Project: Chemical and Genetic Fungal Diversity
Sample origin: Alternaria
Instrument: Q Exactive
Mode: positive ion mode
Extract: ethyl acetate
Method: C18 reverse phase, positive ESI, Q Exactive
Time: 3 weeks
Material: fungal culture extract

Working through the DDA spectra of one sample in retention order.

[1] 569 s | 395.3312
69.0701	100	C5H9+
83.0856	33	C6H11+
95.0856	32	C7H11+
81.0700	32	C6H9+
182.1179	31
109.1013	26	C8H13+
149.1326	22	C11H17+
57.0702	21	C4H9+
395.3295	19	precursor
123.1170	19
121.1013	17
135.1170	16
125.1327	15	C9H17+
107.0856	14	C8H11+
213.1641	14	C16H21+
377.3201	14	C28H41+ (loss of H2O)
251.1796	13	C19H23+
147.1170	11
203.1797	11	C15H23+
183.1207	10
163.1480	10	C12H19+
161.1328	10	C12H17+
97.1013	9	C7H13+
93.0700	9	C7H9+
177.1641	9	C13H21+
225.1640	9	C17H21+
67.0545	9	C5H7+
211.1480	9	C16H19+
Ion formula C28H43O+; adduct and structure open. Class: Steroids and steroid derivatives.
Candidates, with the chance of each: Cerevisterol, CC(C)C(C)C=CC(C)C1CCC2C3=CC(O)C4(O)CC(O)CCC4(C)C3CCC21C as [M+H-2H2O]+: 0.11; CC(C)=C(C)C=CC(C)C1CCC2C3=CC=C4CC(O)CCC4(C)C3CCC21C as [M+H]+: 0.10; CC(C)=C(C)C=CC(C)C1CCC2C3=CC=C4CCCC(O)C4(C)C3CCC21C as [M+H]+: 0.08; other: 0.71

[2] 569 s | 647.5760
109.1013	100	C8H13+
629.5652	95	C45H73O+ (loss of H2O)
95.0856	95	C7H11+
81.0700	70	C6H9+
135.1169	65
149.1326	62	C11H17+
123.1169	56
121.1013	56
107.0856	52	C8H11+
647.5760	43	precursor
163.1482	38	C12H19+
161.1326	38	C12H17+
127.1119	36	C8H15O+
147.1169	33
203.1796	30	C15H23+
133.1014	30
189.1639	29	C14H21+
93.0700	29	C7H9+
119.0856	29	C9H11+
153.1275	29	C10H17O+
175.1483	28	C13H19+
217.1952	25	C16H25+
159.1169	25	C12H15+
177.1639	25	C13H21+
630.5696	24
173.1326	23	C13H17+
187.1482	21	C14H19+
215.1797	19	C16H23+
The ion is best explained as C45H75O2+.

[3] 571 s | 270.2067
167.1431	100	C11H19O+
83.0856	51	C6H11+
270.2065	28	precursor
95.0856	24	C7H11+
86.0601	24	C4H8NO+
149.1326	17	C11H17+
69.0700	16	C5H9+
111.0805	15	C7H11O+
109.1012	12	C8H13+
57.0702	12	C4H9+
97.1013	12	C7H13+
73.0649	12	C4H9O+
97.0649	12	C6H9O+
107.0855	11	C8H11+
123.1169	10
121.1012	8
81.0699	7	C6H9+
168.1464	6
55.0546	5	C4H7+
165.0885	5
181.1591	4
71.0856	4
69.0336	4
135.1169	3
93.0700	3
228.2327	3
130.0651	3
195.0992	3
Ion formula C15H28NO3+; adduct and structure open.

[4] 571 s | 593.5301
95.0855	100	C7H11+
109.1012	96	C8H13+
81.0699	65	C6H9+
135.1167	60
149.1324	58	C11H17+
121.1011	50
123.1167	49
107.0855	47	C8H11+
163.1480	41	C12H19+
127.1117	39	C8H15O+
85.0648	33	C5H9O+
153.1273	29	C10H17O+
93.0699	28	C7H9+
177.1637	26	C13H21+
593.5293	26	precursor
147.1167	25
161.1324	24	C12H17+
133.1012	24
203.1794	23	C15H23+
175.1481	23	C13H19+
119.0855	20	C9H11+
189.1638	20	C14H21+
69.0699	18	C5H9+
137.1324	18	C10H17+
67.0543	15	C5H7+
173.1325	14	C13H17+
83.0855	14	C6H11+
159.1168	14	C12H15+
Ion formula probably C41H69O2+.

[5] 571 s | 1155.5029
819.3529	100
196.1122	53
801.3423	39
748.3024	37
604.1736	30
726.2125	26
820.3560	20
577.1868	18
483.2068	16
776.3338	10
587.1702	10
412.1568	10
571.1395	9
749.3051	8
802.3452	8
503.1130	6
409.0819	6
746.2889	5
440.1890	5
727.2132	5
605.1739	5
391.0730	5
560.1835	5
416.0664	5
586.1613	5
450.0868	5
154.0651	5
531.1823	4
Not annotated.

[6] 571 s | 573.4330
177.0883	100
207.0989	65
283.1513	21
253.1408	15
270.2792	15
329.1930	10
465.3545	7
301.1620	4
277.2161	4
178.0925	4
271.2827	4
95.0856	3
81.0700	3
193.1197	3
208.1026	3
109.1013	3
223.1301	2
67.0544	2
No annotation.

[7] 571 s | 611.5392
109.1012	100	C8H13+
95.0855	96	C7H11+
149.1325	64	C11H17+
81.0699	63	C6H9+
135.1169	63
123.1168	55
163.1481	53	C12H19+
127.1117	49	C8H15O+
121.1012	47
593.5289	46	C41H69O2+ (loss of H2O)
107.0855	45	C8H11+
153.1274	43	C10H17O+
177.1638	35	C13H21+
203.1795	32	C15H23+
85.0648	32	C5H9O+
175.1481	27	C13H19+
161.1325	26	C12H17+
147.1169	26
189.1639	26	C14H21+
133.1012	24
575.5181	24	C41H67O+ (loss of 2 H2O)
93.0699	23	C7H9+
137.1326	22	C10H17+
119.0856	21	C9H11+
217.1951	19	C16H25+
71.0492	16	C4H7O+
69.0700	16	C5H9+
191.1795	16	C14H23+
Formula only (level 4): C41H70O3, [M+H]+.

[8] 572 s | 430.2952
214.1075	100	C10H16NO4+
412.2847	87	C26H38NO3+ (loss of H2O)
170.1176	30	C9H16NO2+ (piece *c1c(O)c(C(C)CC)n(C)c1O)
182.1177	27	C10H16NO2+
394.2741	18	C26H36NO2+ (loss of 2 H2O)
430.2950	16	precursor
413.2881	16
358.2377	13	C22H32NO3+ (piece *C1C=CC2CC(C)CC(C)C2C1C(=O)c1c(O)c(C(C)CC)n(C)c1O)
340.2270	11	C22H30NO2+ (loss of C4H10O2)
161.1326	10	C12H17+
196.0968	8	C10H14NO3+ (piece *C(=O)c1c(O)c(C(C)CC)n(C)c1O)
316.2270	7	C20H30NO2+
163.1482	7	C12H19+
196.1333	7	C11H18NO2+
213.1639	7	C16H21+
215.1109	6
225.1638	6	C17H21+
388.2848	5	C24H38NO3+ (loss of C2H2O)
384.2902	5	C25H38NO2+ (loss of CH2O2)
243.1746	5	C17H23O+
119.0856	4	C9H11+
217.1951	4	C16H25+
231.1746	4	C16H23O+
355.2139	4
261.1855	4	C17H25O2+ (piece *C(=O)C1C2C(C)CC(C)CC2C=CC1C1(C)OC1C)
224.1646	4	C13H22NO2+
105.0700	3	C8H9+
171.1179	3
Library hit: CCC(C)c1c(O)c(C(=O)C2C3C(C)CC(C)CC3C=CC2C2(C)OC2C)c(O)n1C; C26H39NO4; [M+H]+.

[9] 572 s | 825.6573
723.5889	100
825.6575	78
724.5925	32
Unassigned.

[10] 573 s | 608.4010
194.1177	100	C11H16NO2+
453.3073	74	C23H41N4O5+
481.3021	69	C24H41N4O6+
114.0551	53	C5H8NO2+
608.4022	49	precursor
157.0972	42	C7H13N2O2+
58.0654	22	C3H8N+
100.1121	18	C6H14N+
213.1599	17	C11H21N2O2+
271.1655	16	C13H23N2O4+
175.1079	14	C7H15N2O3+
368.2544	13	C19H34N3O4+
340.2231	12	C17H30N3O4+
212.1282	12	C11H18NO3+
482.3052	11
86.0601	10	C4H8NO+
454.3106	10
195.1212	6
182.1179	6	C10H16NO2+
255.1707	6	C13H23N2O3+
283.1653	5	C14H23N2O4+
224.1646	5	C13H22NO2+
95.0855	5	C7H11+
166.1224	5	C10H16NO+
109.1013	5	C8H13+
70.0653	5	C4H8N+
186.1127	4	C9H16NO3+
279.2065	4	C16H27N2O2+
C31H54N5O7+; most likely C31H53N5O7 as [M+H]+. No structure assigned.
Candidates for C31H53N5O7 [M+H]+, with the chance of each: CCC(C)C1NC(=O)C2CCCN2C(=O)C(C(C)CC)OC(=O)CCNC(=O)C(C)N(C)C(=O)C(C(C)CC)N(C)C1=O: 0.07; CCC(C)C1N=C(O)C2CCCN2C(=O)C(CC(C)C)OC(=O)CCN=C(O)C(C)N(C)C(=O)C(C(C)CC)N(C)C1=O: 0.06; other: 0.87

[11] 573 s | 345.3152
95.0856	100	C7H11+
345.3150	80	precursor
109.1013	76	C8H13+
177.1638	56	C13H21+
149.1325	48	C11H17+
135.1169	45
121.1012	42
81.0699	42	C6H9+
123.1168	39
107.0856	30	C8H11+
163.1482	30	C12H19+
127.1118	18	C8H15O+
327.3041	16	C24H39+ (loss of H2O)
93.0699	15	C7H9+
137.1326	13	C10H17+
203.1797	12	C15H23+
69.0700	11	C5H9+
119.0856	11	C9H11+
83.0855	11	C6H11+
97.1012	11	C7H13+
71.0493	10	C4H7O+
67.0544	10	C5H7+
179.1796	10	C13H23+
189.1640	10	C14H21+
153.1274	10	C10H17O+
161.1323	9	C12H17+
191.1796	9	C14H23+
147.1168	9
Ion formula C24H41O+; adduct and structure open.

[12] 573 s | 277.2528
109.1013	100	C8H13+
95.0856	81	C7H11+
81.0699	79	C6H9+
135.1169	60
93.0699	50	C7H9+
107.0856	41	C8H11+
121.1012	41
259.2422	41	C19H31+ (loss of H2O)
123.1168	40
149.1325	39	C11H17+
277.2523	35	precursor
137.1326	25	C10H17+
79.0543	22	C6H7+
163.1481	21	C12H19+
67.0544	21	C5H7+
177.1638	21	C13H21+
69.0700	20	C5H9+
127.1119	18	C8H15O+
111.1168	16	C8H15+
191.1796	16	C14H23+ (loss of C5H10O)
71.0492	16	C4H7O+
235.1693	15
203.1796	14	C15H23+ (loss of C4H10O)
147.1169	14
153.1274	14	C10H17O+
99.0805	13	C6H11O+
133.1013	12
97.1012	12	C7H13+
Ion formula C19H33O+; adduct and structure open.
